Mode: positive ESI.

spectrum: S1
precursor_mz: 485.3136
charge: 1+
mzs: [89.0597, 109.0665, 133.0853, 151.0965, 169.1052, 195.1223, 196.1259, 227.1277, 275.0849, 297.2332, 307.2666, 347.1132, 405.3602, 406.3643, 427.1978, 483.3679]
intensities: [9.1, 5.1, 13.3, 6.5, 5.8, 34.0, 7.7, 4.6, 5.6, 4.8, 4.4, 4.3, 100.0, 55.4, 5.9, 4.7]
label: ["C4H9O2+", null, "C6H13O3+", "C6H15O4+", "C10H17S+", "C8H19O5+", null, "C12H19O4+", null, null, null, null, "C23H49O5+ (loss of SO3)", null, null, null]
ID: Ion C23H49O8S+, likely [M+H]+ of C23H48O8S; structure open. Class: Organic sulfuric acids and derivatives. tR 430 s.
Chance of each structure for C23H48O8S [M+H]+: 52% CCCCCCCCCCCCCCCOCCOCCOCCOCCOS(=O)(=O)O | 48% other

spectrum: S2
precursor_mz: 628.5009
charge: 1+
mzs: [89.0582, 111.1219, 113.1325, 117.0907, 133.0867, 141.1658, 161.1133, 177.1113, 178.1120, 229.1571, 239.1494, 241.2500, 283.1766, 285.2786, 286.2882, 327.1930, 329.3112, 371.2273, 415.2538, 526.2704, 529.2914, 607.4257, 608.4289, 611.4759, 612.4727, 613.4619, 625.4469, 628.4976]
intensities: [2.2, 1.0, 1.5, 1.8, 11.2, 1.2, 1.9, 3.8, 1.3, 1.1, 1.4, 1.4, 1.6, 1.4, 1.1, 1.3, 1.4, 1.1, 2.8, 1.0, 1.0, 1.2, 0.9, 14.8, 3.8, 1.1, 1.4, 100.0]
label: [null, null, "C8H17+", "C6H13O2+", "C6H13O3+", null, null, "C8H17O4+", null, "C16H21O+", "C10H23O6+", null, "C12H27O7+", "C18H37O2+", null, null, null, "C16H35O9+", "C18H39O10+", null, null, null, null, "C32H67O10+ (loss of NH3)", null, null, null, "C32H70NO10+ (precursor)"]
ID: Ion C32H70NO10+, likely [M+NH4]+ of C32H66O10; structure open. Class: Organooxygen compounds. tR 430 s.
Chance of each structure for C32H66O10 [M+NH4]+: 47% CCCCCCCCCCCCCCOCCOCCOCCOCCOCCOCCOCCOCCOCCO | 53% other

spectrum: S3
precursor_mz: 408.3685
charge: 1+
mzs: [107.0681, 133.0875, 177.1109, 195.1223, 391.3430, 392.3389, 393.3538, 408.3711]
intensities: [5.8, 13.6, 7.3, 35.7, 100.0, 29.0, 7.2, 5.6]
label: [null, null, null, "C8H19O5+", "C22H47O5+ (loss of NH3)", "C21H46NO5+ (loss of CH4)", null, "C22H50NO5+ (precursor)"]
ID: Ion formula C22H50NO5+; adduct and structure open. tR 437 s.

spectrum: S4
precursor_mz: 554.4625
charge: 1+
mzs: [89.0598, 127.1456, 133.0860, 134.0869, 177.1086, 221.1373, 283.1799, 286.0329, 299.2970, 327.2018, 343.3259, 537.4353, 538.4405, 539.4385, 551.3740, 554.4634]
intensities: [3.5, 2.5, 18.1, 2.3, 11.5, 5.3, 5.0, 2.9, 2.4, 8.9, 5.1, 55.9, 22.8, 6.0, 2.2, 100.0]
label: [null, null, null, null, null, null, null, null, null, "C14H31O8+", null, "C29H61O8+ (loss of NH3)", null, null, null, "C29H64NO8+ (precursor)"]
ID: Ion formula C29H64NO8+; adduct and structure open. Another ion of the same compound would help confirm this. tR 450 s.

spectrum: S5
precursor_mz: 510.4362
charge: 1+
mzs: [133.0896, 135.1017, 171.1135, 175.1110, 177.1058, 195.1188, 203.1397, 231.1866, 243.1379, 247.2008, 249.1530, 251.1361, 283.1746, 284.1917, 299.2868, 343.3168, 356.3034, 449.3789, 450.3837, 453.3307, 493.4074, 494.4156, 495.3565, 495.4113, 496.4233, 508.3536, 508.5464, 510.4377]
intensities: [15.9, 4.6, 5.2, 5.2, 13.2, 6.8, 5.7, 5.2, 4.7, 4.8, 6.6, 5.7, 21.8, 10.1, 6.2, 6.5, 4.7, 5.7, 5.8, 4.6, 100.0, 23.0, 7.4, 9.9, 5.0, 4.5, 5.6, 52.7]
label: [null, "C6H15O3+", null, "C12H15O+", null, null, null, null, null, null, null, null, "C12H27O7+", null, null, null, null, null, null, null, "C27H57O7+ (loss of NH3)", null, null, null, null, null, null, "C27H60NO7+ (precursor)"]
ID: Ion formula C27H60NO7+; adduct and structure open. Another ion of the same compound would help confirm this. tR 451 s.

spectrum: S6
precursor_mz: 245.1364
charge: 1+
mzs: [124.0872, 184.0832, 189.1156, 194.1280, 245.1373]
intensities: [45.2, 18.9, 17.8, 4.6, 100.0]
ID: Ion formula C12H21O5+; adduct and structure open. May be an in-source fragment. tR 459 s.

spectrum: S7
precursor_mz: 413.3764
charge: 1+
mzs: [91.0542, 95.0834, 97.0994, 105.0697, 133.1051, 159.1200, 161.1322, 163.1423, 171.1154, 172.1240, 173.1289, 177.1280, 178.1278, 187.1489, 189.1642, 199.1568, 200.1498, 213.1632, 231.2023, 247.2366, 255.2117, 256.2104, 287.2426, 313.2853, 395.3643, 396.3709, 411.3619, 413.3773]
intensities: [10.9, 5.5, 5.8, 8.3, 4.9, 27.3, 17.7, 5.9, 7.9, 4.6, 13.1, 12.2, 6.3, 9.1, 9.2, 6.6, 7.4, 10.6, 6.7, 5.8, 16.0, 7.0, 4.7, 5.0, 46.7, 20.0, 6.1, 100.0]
label: ["C7H7+", null, null, "C8H9+", null, null, "C12H17+", null, "C13H15+", null, null, "C12H17O+", null, "C14H19+", "C14H21+", null, null, "C16H21+", null, null, "C19H27+", null, null, null, "C29H47+ (loss of H2O)", null, null, "C29H49O+ (precursor)"]
ID: Ion formula C29H49O+; adduct and structure open. Class: Steroids and steroid derivatives. tR 497 s.
Chance of each structure: 17% Ikshusterol, CCC(CCC(C)C1CCC2C3C(O)C=C4CC(O)CCC4(C)C3CCC12C)C(C)C as [M+H-H2O]+ | 4% CC(C)CCCC(C)C1CCC2C3=CC=C4CCC(O)CCC4(C)C(CCC21C)C3 as [M+H]+ | 79% other

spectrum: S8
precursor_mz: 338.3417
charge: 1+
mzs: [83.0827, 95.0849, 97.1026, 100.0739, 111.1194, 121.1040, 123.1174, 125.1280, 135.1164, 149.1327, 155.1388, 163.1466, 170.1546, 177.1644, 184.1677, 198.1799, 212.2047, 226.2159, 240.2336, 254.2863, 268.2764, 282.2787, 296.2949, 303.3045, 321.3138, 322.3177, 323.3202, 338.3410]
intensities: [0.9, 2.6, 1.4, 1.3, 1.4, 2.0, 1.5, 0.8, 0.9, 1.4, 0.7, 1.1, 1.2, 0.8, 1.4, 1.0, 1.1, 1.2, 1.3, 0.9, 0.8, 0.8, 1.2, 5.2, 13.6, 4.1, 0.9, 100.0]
label: [null, "C7H11+", null, null, null, null, "C9H15+", null, "C10H15+", "C11H17+", null, null, "C10H20NO+", "C13H21+", null, null, null, "C14H28NO+", "C15H30NO+ (loss of C7H14)", null, null, "C18H36NO+ (loss of C4H8)", "C19H38NO+ (loss of C3H6)", "C22H39+ (loss of H2O + NH3)", "C22H41O+ (loss of NH3)", null, null, "C22H44NO+ (precursor)"]
ID: Ion formula C22H44NO+; adduct and structure open. tR 498 s.

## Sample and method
Sample origin: Homo sapiens
Mass spectrometer: maXis
Preparation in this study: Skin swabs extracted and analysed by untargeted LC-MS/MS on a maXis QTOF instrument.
Material: skin swab
Clinical group: healthy
Project: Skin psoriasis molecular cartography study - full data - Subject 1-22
